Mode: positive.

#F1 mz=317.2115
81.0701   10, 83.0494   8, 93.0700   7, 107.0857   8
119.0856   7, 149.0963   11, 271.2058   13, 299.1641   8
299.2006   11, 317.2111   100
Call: The ion is C20H29O3+. Eluted at 10.1 min.
Peak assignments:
- 81.0701 C6H9+
- 83.0494 C5H7O+
- 93.0700 C7H9+
- 107.0857 C8H11+
- 119.0856 C9H11+
- 149.0963 C10H13O+
- 271.2058 C19H27O+
- 299.2006 C20H27O2+
- 317.2111 precursor
Ranked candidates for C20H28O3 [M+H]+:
- hydroxyretinoate, CC(C=CC1=C(C)C(O)CCC1(C)C)=CC=CC(C)=CC(=O)O 0.12
- not listed 0.88

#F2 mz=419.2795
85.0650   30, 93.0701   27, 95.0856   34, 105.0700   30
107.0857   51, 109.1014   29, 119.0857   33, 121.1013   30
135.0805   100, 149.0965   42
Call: The ion is C25H39O5+. Eluted at 10.0 min.
Peak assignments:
- 85.0650 C5H9O+
- 93.0701 C7H9+
- 95.0856 C7H11+
- 105.0700 C8H9+
- 107.0857 C8H11+
- 109.1014 C8H13+
- 119.0857 C9H11+
- 121.1013 C9H13+
- 135.0805 C9H11O+
- 149.0965 C10H13O+

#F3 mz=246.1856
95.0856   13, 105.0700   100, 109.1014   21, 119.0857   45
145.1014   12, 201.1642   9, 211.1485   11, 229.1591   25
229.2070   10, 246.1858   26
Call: The ion is C16H24NO+. Eluted at 9.7 min.
Peak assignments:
- 95.0856 C7H11+
- 105.0700 C8H9+
- 109.1014 C8H13+
- 119.0857 C9H11+
- 145.1014 C11H13+
- 201.1642 C15H21+
- 211.1485 C16H19+
- 229.1591 C16H21O+
- 246.1858 precursor

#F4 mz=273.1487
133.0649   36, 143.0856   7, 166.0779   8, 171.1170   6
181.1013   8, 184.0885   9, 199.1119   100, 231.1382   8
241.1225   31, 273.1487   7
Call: The ion is C17H21O3+. Eluted at 9.6 min.
Peak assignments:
- 133.0649 C9H9O+
- 143.0856 C11H11+
- 171.1170 C13H15+
- 181.1013 C14H13+
- 199.1119 C14H15O+
- 231.1382 C15H19O2+
- 241.1225 C16H17O2+
- 273.1487 precursor

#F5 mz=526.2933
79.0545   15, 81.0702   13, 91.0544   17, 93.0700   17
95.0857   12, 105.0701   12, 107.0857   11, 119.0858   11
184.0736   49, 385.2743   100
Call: The ion is C27H45NO7P+. Likely class: Glycerophospholipids. Eluted at 9.8 min.
Peak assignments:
- 79.0545 C6H7+
- 81.0702 C6H9+
- 91.0544 C7H7+
- 93.0700 C7H9+
- 95.0857 C7H11+
- 105.0701 C8H9+
- 107.0857 C8H11+
- 119.0858 C9H11+
- 184.0736 C5H15NO4P+
- 385.2743 C25H37O3+

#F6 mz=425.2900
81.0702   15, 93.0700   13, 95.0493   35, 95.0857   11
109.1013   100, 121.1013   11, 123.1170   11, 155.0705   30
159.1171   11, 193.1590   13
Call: The ion is C24H41O6+. Eluted at 9.5 min.
Peak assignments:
- 81.0702 C6H9+
- 93.0700 C7H9+
- 95.0493 C6H7O+
- 95.0857 C7H11+
- 109.1013 C8H13+
- 121.1013 C9H13+
- 123.1170 C9H15+
- 155.0705 C8H11O3+
- 159.1171 C12H15+
- 193.1590 C13H21O+

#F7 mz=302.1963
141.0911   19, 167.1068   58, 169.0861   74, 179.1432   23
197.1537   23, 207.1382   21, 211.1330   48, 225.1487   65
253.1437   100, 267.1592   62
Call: The ion is C15H28NO5+. Eluted at 9.9 min.
Peak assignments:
- 141.0911 C8H13O2+
- 167.1068 C10H15O2+
- 169.0861 C9H13O3+
- 179.1432 C12H19O+
- 197.1537 C12H21O2+
- 207.1382 C13H19O2+
- 211.1330 C12H19O3+
- 225.1487 C13H21O3+
- 253.1437 C14H21O4+
- 267.1592 C15H23O4+

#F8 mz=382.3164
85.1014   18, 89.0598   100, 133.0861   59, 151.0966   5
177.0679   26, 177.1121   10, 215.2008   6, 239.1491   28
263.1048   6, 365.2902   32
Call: Ion C19H44NO6+, likely [M+NH4]+ of C19H40O6; structure open. Eluted at 9.9 min.
Peak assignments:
- 85.1014 C6H13+
- 89.0598 C4H9O2+
- 133.0861 C6H13O3+
- 151.0966 C6H15O4+
- 177.1121 C8H17O4+
- 239.1491 C10H23O6+
- 365.2902 C19H41O6+
Ranked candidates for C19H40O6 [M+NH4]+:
- 3,6,9,12,15-Pentaoxatetracosan-1-ol, CCCCCCCCCOCCOCCOCCOCCOCCO 0.30
- CC(C)CCCCCCOCCOCCOCCOCCOCCO 0.05
- CCCCCC(C)CCOCCOCCOCCOCCOCCO 0.03
- not listed 0.62

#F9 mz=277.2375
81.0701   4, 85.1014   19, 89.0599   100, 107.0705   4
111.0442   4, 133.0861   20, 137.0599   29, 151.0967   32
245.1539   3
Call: Ion C15H33O4+, likely [M+H]+ of C15H32O4; structure open. Eluted at 9.9 min.
Peak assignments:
- 85.1014 C6H13+
- 151.0967 C6H15O4+
Ranked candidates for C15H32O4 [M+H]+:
- 2-[2-(2-nonoxyethoxy)ethoxy]ethanol, CCCCCCCCCOCCOCCOCCO 0.44
- not listed 0.56

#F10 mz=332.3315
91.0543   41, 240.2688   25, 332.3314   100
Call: The ion is C23H42N+. Likely class: Benzene and substituted derivatives. Eluted at 10.1 min.
Peak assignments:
- 91.0543 C7H7+
- 240.2688 C16H34N+
- 332.3314 precursor

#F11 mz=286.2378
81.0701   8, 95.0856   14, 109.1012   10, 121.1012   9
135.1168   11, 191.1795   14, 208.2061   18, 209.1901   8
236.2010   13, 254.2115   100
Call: The ion is C16H32NO3+. Eluted at 9.9 min.
Peak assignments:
- 81.0701 C6H9+
- 95.0856 C7H11+
- 109.1012 C8H13+
- 121.1012 C9H13+
- 135.1168 C10H15+
- 191.1795 C14H23+
- 208.2061 C14H26N+
- 209.1901 C14H25O+
- 236.2010 C15H26NO+
- 254.2115 C15H28NO2+

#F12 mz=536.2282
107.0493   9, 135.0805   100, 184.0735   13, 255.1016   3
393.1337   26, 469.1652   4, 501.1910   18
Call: Ion C30H34NO8+, likely [M+NH4]+ of C30H30O8; structure open. Likely class: Benzene and substituted derivatives. Eluted at 9.9 min.
Peak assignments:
- 107.0493 C7H7O+
- 135.0805 C9H11O+
- 184.0735 C9H12O4+•
- 393.1337 C23H21O6+
- 469.1652 C29H25O6+
- 501.1910 C30H29O7+

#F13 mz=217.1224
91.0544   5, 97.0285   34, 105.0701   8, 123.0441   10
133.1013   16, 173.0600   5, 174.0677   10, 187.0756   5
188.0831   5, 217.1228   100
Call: The ion is C14H17O2+. Eluted at 9.6 min.
Peak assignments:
- 91.0544 C7H7+
- 97.0285 C5H5O2+
- 105.0701 C8H9+
- 123.0441 C7H7O2+
- 133.1013 C10H13+
- 173.0600 C11H9O2+
- 174.0677 C11H10O2+•
- 187.0756 C12H11O2+
- 188.0831 C12H12O2+•
- 217.1228 precursor

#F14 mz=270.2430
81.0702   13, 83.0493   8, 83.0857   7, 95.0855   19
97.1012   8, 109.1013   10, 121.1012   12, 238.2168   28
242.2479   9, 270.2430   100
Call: The ion is C16H32NO2+. Eluted at 10.0 min.
Peak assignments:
- 81.0702 C6H9+
- 83.0493 C5H7O+
- 83.0857 C6H11+
- 95.0855 C7H11+
- 97.1012 C7H13+
- 109.1013 C8H13+
- 121.1012 C9H13+
- 238.2168 C15H28NO+
- 242.2479 C15H32NO+
- 270.2430 precursor

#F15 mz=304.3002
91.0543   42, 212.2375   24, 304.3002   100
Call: The ion is C21H38N+. Eluted at 9.7 min.
Peak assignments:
- 91.0543 C7H7+
- 212.2375 C14H30N+
- 304.3002 precursor

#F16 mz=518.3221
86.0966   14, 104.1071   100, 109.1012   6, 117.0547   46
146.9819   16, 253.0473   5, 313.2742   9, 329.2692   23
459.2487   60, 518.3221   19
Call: [M+Na]+ of C24H50NO7P. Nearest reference: LPC 16:0; the fit is partial. Eluted at 10.1 min.
Peak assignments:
- 86.0966 C5H12N+
- 104.1071 C5H14NO+
- 109.1012 C8H13+
- 146.9819 C2H5NaO4P+
- 313.2742 C19H37O3+
- 459.2487 C21H41NaO7P+
- 518.3221 precursor

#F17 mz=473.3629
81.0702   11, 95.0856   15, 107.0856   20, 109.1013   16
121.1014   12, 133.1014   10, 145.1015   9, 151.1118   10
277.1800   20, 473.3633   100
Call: The ion is C30H49O4+. Eluted at 10.2 min.
Peak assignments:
- 81.0702 C6H9+
- 95.0856 C7H11+
- 107.0856 C8H11+
- 109.1013 C8H13+
- 121.1014 C9H13+
- 133.1014 C10H13+
- 145.1015 C11H13+
- 151.1118 C10H15O+
- 277.1800 C17H25O3+
- 473.3633 precursor

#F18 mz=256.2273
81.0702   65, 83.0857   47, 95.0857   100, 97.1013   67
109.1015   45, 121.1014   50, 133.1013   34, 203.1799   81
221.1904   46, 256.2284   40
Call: The ion is C15H30NO2+. Eluted at 10.1 min.
Peak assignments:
- 81.0702 C6H9+
- 83.0857 C6H11+
- 95.0857 C7H11+
- 97.1013 C7H13+
- 109.1015 C8H13+
- 121.1014 C9H13+
- 133.1013 C10H13+
- 203.1799 C15H23+
- 221.1904 C15H25O+
- 256.2284 precursor

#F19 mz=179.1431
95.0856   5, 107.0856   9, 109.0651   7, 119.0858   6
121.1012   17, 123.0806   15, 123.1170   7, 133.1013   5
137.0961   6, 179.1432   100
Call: The ion is C12H19O+. Eluted at 10.0 min.
Peak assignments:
- 95.0856 C7H11+
- 107.0856 C8H11+
- 109.0651 C7H9O+
- 119.0858 C9H11+
- 121.1012 C9H13+
- 123.0806 C8H11O+
- 123.1170 C9H15+
- 133.1013 C10H13+
- 137.0961 C9H13O+
- 179.1432 precursor

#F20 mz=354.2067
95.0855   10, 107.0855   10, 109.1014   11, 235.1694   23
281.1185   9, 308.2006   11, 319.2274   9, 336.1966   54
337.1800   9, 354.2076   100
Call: The ion is C22H28NO3+. Eluted at 10.1 min.
Peak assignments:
- 95.0855 C7H11+
- 107.0855 C8H11+
- 109.1014 C8H13+
- 235.1694 C15H23O2+
- 281.1185 C18H17O3+
- 308.2006 C21H26NO+
- 336.1966 C22H26NO2+
- 337.1800 C22H25O3+
- 354.2076 precursor

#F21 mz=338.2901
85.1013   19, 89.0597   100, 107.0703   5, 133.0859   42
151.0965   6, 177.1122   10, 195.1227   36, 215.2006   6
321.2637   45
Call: Ion C17H40NO5+, likely [M+NH4]+ of C17H36O5; structure open. Eluted at 9.9 min.
Peak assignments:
- 85.1013 C6H13+
- 107.0703 C4H11O3+
- 151.0965 C6H15O4+
- 195.1227 C8H19O5+
- 321.2637 C17H37O5+
Ranked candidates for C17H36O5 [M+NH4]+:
- 2-[2-[2-(2-nonoxyethoxy)ethoxy]ethoxy]ethanol, CCCCCCCCCOCCOCCOCCOCCO 0.34
- 2-[2-[2-[2-(7-methyloctoxy)ethoxy]ethoxy]ethoxy]ethanol, CC(C)CCCCCCOCCOCCOCCOCCO 0.06
- not listed 0.60

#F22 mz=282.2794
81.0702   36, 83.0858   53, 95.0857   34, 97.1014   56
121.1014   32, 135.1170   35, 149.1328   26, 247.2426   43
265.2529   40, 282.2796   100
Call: [M+H]+ of FA 18:1 amide, C18H35NO; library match, given at the level the spectrum supports. Eluted at 10.1 min.
Peak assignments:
- 81.0702 C6H9+
- 83.0858 C6H11+
- 95.0857 C7H11+
- 97.1014 C7H13+
- 121.1014 C9H13+
- 135.1170 C10H15+
- 149.1328 C11H17+
- 247.2426 C18H31+
- 265.2529 C18H33O+
- 282.2796 precursor

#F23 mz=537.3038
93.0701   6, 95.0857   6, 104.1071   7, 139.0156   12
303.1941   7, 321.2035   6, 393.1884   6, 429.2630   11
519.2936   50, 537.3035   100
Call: Ion C27H46NaO9+, likely [M+Na]+ of C27H46O9; structure open. Eluted at 9.5 min.
Peak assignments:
- 93.0701 C7H9+
- 95.0857 C7H11+
- 303.1941 C17H28NaO3+
- 321.2035 C17H30NaO4+
- 393.1884 C19H30NaO7+
- 429.2630 C26H37O5+
- 519.2936 C27H44NaO8+
- 537.3035 precursor

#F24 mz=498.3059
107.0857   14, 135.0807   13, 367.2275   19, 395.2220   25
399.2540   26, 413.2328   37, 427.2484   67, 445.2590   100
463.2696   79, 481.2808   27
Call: Ion C26H44NO8+, likely [M+NH4]+ of C26H40O8; structure open. Eluted at 9.5 min.
Peak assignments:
- 107.0857 C8H11+
- 135.0807 C9H11O+
- 367.2275 C24H31O3+
- 395.2220 C25H31O4+
- 399.2540 C25H35O4+
- 413.2328 C25H33O5+
- 427.2484 C26H35O5+
- 445.2590 C26H37O6+
- 463.2696 C26H39O7+
- 481.2808 C26H41O8+

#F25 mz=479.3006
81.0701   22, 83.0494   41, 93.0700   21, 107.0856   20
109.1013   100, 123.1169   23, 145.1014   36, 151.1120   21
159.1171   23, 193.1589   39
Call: The ion is C27H43O7+. Eluted at 10.2 min.
Peak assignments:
- 81.0701 C6H9+
- 83.0494 C5H7O+
- 93.0700 C7H9+
- 107.0856 C8H11+
- 109.1013 C8H13+
- 123.1169 C9H15+
- 145.1014 C11H13+
- 151.1120 C10H15O+
- 159.1171 C12H15+
- 193.1589 C13H21O+

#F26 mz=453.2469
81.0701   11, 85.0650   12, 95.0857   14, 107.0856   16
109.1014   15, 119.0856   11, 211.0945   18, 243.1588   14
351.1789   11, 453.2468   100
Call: Ion C22H38NaO8+, likely [M+Na]+ of C22H38O8; structure open. Another ion of the same compound would help confirm this. Eluted at 10.2 min.
Peak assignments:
- 81.0701 C6H9+
- 85.0650 C5H9O+
- 95.0857 C7H11+
- 107.0856 C8H11+
- 109.1014 C8H13+
- 119.0856 C9H11+
- 211.0945 C9H16NaO4+
- 243.1588 C13H23O4+
- 351.1789 C17H28NaO6+
- 453.2468 precursor

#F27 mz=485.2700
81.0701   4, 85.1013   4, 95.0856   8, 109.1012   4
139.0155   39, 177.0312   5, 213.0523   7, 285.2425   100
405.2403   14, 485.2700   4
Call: Unknown. Eluted at 9.5 min.

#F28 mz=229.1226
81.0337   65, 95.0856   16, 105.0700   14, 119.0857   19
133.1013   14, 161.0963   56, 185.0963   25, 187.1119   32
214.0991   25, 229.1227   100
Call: The ion is C15H17O2+. Eluted at 10.1 min.
Peak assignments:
- 81.0337 C5H5O+
- 95.0856 C7H11+
- 105.0700 C8H9+
- 119.0857 C9H11+
- 133.1013 C10H13+
- 161.0963 C11H13O+
- 185.0963 C13H13O+
- 187.1119 C13H15O+
- 214.0991 C14H14O2+•
- 229.1227 precursor

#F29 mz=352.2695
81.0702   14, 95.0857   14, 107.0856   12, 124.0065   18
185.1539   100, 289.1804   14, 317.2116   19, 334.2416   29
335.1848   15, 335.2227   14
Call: The ion is C17H38NO6+. Likely class: Fatty Acyls. Eluted at 9.6 min.
Peak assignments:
- 81.0702 C6H9+
- 95.0857 C7H11+
- 107.0856 C8H11+
- 185.1539 C11H21O2+

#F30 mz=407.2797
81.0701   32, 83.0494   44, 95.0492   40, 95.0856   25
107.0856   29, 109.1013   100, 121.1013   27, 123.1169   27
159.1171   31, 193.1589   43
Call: The ion is C24H39O5+. Eluted at 10.1 min.
Peak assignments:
- 81.0701 C6H9+
- 83.0494 C5H7O+
- 95.0492 C6H7O+
- 95.0856 C7H11+
- 107.0856 C8H11+
- 109.1013 C8H13+
- 121.1013 C9H13+
- 123.1169 C9H15+
- 159.1171 C12H15+
- 193.1589 C13H21O+

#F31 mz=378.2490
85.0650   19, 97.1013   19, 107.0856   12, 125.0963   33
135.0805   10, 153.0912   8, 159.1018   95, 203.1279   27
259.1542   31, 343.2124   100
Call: Ion C18H36NO7+, likely [M+NH4]+ of C18H32O7; structure open. Eluted at 9.7 min.
Peak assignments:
- 85.0650 C5H9O+
- 97.1013 C7H13+
- 107.0856 C8H11+
- 125.0963 C8H13O+
- 135.0805 C9H11O+
- 153.0912 C9H13O2+
- 159.1018 C8H15O3+
- 203.1279 C10H19O4+
- 259.1542 C13H23O5+
- 343.2124 C18H31O6+

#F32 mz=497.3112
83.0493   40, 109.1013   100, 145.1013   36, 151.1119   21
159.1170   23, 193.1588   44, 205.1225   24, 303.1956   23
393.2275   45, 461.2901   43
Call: The ion is C27H45O8+. Eluted at 10.2 min.
Peak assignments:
- 83.0493 C5H7O+
- 109.1013 C8H13+
- 145.1013 C11H13+
- 151.1119 C10H15O+
- 159.1170 C12H15+
- 193.1588 C13H21O+
- 205.1225 C13H17O2+
- 303.1956 C19H27O3+
- 393.2275 C22H33O6+
- 461.2901 C27H41O6+

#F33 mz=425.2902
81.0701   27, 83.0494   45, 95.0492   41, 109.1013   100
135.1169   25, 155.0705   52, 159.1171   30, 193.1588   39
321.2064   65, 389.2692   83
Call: The ion is C24H41O6+. Eluted at 10.1 min.
Peak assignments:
- 81.0701 C6H9+
- 83.0494 C5H7O+
- 95.0492 C6H7O+
- 109.1013 C8H13+
- 135.1169 C10H15+
- 155.0705 C8H11O3+
- 159.1171 C12H15+
- 193.1588 C13H21O+
- 321.2064 C19H29O4+
- 389.2692 C24H37O4+

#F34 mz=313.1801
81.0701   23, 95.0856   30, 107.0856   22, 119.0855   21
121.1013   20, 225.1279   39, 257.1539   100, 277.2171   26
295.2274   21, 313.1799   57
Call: The ion is C20H25O3+. Eluted at 9.8 min.
Peak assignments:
- 81.0701 C6H9+
- 95.0856 C7H11+
- 107.0856 C8H11+
- 119.0855 C9H11+
- 121.1013 C9H13+
- 225.1279 C16H17O+
- 257.1539 C17H21O2+
- 313.1799 precursor

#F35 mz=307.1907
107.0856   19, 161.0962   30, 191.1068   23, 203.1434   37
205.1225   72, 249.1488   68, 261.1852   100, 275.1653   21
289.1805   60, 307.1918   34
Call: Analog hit: artemisinin | CC1CCC2C(C)C(=O)OC3OC4(C)CCC1C32OO4 | [M+H-H2O]+ | delta +42.0470 | +C3H6. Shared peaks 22, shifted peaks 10. That gives C18H27O4+. The link is tentative. Eluted at 9.8 min.
Peak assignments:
- 107.0856 C8H11+
- 161.0962 C11H13O+
- 191.1068 C12H15O2+
- 203.1434 C14H19O+
- 205.1225 C13H17O2+
- 249.1488 C15H21O3+
- 261.1852 C17H25O2+
- 289.1805 C18H25O3+
- 307.1918 precursor

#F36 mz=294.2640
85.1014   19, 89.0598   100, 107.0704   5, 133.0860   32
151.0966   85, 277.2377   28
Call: Ion C15H36NO4+, likely [M+NH4]+ of C15H32O4; structure open. Eluted at 9.9 min.
Peak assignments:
- 85.1014 C6H13+
- 107.0704 C4H11O3+
- 151.0966 C6H15O4+
- 277.2377 C15H33O4+
Ranked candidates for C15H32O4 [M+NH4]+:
- 2-[2-(2-nonoxyethoxy)ethoxy]ethanol, CCCCCCCCCOCCOCCOCCO 0.45
- 2-[2-[2-(7-methyloctoxy)ethoxy]ethoxy]ethanol, CC(C)CCCCCCOCCOCCOCCO 0.04
- not listed 0.51

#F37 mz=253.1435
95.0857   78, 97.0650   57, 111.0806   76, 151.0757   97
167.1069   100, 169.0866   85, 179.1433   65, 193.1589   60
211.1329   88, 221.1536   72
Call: Unassigned. Eluted at 9.9 min.

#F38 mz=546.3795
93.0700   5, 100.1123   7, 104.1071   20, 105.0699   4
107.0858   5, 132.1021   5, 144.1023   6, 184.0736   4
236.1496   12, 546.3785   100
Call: LDGTS 22:6, C32H51NO6, [M+H]+; lyso-DGTS or lyso-DGTA betaine lipid by its class-specific fragments. The chain is known only by its carbons and double bonds. Eluted at 9.8 min.
Peak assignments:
- 93.0700 C7H9+
- 100.1123 C6H14N+
- 105.0699 C8H9+
- 107.0858 C8H11+
- 132.1021 C6H14NO2+
- 144.1023 C7H14NO2+
- 236.1496 C10H22NO5+
- 546.3785 precursor

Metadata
Source given for the study: Ocean Environmental Samples
MS platform: Q Exactive
Run details: method: Q Exactive
Data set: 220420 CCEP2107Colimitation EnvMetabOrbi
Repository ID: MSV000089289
